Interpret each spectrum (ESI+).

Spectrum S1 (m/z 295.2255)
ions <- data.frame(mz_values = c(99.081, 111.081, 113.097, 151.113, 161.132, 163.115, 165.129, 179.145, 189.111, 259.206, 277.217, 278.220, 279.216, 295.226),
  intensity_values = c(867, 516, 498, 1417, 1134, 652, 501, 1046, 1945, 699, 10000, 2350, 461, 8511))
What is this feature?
Likely formula C18H30O3 ([M+H]+, ion C18H31O3+). Retention time: 248 s.
Annotated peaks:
  99.081 C6H11O+
  111.081 C7H11O+
  113.097 C7H13O+
  151.113 C10H15O+
  161.132 C12H17+
  165.129 C11H17O+
  259.206 C18H27O+
  277.217 C18H29O2+
  295.226 C18H31O3+ precursor

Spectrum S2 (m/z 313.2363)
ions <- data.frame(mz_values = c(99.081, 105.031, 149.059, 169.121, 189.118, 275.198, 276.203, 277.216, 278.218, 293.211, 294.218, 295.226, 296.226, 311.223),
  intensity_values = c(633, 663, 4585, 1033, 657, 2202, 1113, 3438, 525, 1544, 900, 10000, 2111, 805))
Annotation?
Likely formula C18H32O4 ([M+H]+, ion C18H33O4+). Retention time: 273 s.
Annotated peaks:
  99.081 C6H11O+
  149.059 C9H9O2+
  169.121 C10H17O2+
  277.216 C18H29O2+
  295.226 C18H31O3+

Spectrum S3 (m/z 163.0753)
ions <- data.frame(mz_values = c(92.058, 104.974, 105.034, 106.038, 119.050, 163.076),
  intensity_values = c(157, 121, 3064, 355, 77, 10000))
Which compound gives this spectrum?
The ion is C10H11O2+. May be an in-source fragment. Retention time: 244 s.
Annotated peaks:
  105.034 C7H5O+
  163.076 C10H11O2+ precursor

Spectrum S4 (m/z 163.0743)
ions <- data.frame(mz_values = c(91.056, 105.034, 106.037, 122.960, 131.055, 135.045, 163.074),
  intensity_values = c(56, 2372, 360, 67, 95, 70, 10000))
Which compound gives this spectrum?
The ion is C10H11O2+. May be an in-source fragment. Retention time: 240 s.
Annotated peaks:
  105.034 C7H5O+
  163.074 C10H11O2+ precursor

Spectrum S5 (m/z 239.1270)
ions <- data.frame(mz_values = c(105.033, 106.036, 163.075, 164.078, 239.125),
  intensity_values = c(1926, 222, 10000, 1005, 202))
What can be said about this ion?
Likely formula C13H18O4 ([M+H]+, ion C13H19O4+). Likely class: Benzene and substituted derivatives. Retention time: 243 s.
Structure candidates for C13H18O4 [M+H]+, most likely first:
  1-(2-hydroxypropoxy)propan-2-yl benzoate, CC(O)COCC(C)OC(=O)c1ccccc1 (30%)
  3-(3-hydroxypropoxy)propyl benzoate, O=C(OCCCOCCCO)c1ccccc1 (12%)
  2-(2-hydroxypropoxy)propyl benzoate, CC(O)COC(C)COC(=O)c1ccccc1 (6%)
  1-(1-hydroxypropan-2-yloxy)propan-2-yl benzoate, CC(CO)OCC(C)OC(=O)c1ccccc1 (6%)
  2-(1-hydroxypropan-2-yloxy)propyl benzoate, CC(CO)OC(C)COC(=O)c1ccccc1 (3%)
  none of these (43%)
Annotated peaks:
  105.033 C7H5O+
  163.075 C10H11O2+
  239.125 C13H19O4+ precursor

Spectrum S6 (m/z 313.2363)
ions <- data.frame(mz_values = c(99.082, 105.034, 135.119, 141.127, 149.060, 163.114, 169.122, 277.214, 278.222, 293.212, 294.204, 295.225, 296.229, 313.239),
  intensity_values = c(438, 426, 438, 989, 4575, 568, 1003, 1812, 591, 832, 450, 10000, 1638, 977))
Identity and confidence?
Likely formula C18H32O4 ([M+H]+, ion C18H33O4+). Retention time: 271 s.
Annotated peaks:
  99.082 C6H11O+
  105.034 C7H5O+
  135.119 C10H15+
  141.127 C9H17O+
  149.060 C9H9O2+
  169.122 C10H17O2+
  277.214 C18H29O2+
  295.225 C18H31O3+
  313.239 C18H33O4+ precursor

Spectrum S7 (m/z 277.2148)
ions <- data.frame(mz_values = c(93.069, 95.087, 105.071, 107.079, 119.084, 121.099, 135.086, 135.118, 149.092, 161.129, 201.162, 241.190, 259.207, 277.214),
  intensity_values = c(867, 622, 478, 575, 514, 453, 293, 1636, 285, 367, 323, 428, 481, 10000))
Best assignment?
The ion is C18H29O2+. Retention time: 265 s.
Annotated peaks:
  93.069 C7H9+
  95.087 C7H11+
  105.071 C8H9+
  119.084 C9H11+
  135.118 C10H15+
  201.162 C15H21+
  259.207 C18H27O+
  277.214 C18H29O2+ precursor

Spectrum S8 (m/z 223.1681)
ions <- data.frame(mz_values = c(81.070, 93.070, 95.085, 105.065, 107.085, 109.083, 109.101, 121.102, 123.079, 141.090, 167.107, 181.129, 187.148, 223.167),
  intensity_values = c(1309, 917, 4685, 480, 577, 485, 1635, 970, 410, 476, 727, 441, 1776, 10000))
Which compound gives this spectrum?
The ion is C14H23O2+. Retention time: 272 s.
Annotated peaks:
  81.070 C6H9+
  93.070 C7H9+
  95.085 C7H11+
  107.085 C8H11+
  109.101 C8H13+
  121.102 C9H13+
  123.079 C8H11O+
  141.090 C8H13O2+
  167.107 C10H15O2+
  187.148 C14H19+
  223.167 C14H23O2+ precursor

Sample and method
Sample origin: Homo sapiens
Instrument: maXis
Preparation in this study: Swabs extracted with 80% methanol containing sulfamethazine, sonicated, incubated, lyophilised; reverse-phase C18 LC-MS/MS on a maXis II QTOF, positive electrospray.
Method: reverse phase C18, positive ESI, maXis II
Treatment: decomposition of donor body outdoors
Clinical group: deceased
Extract: 80% methanol
Material: skin swab
Dataset: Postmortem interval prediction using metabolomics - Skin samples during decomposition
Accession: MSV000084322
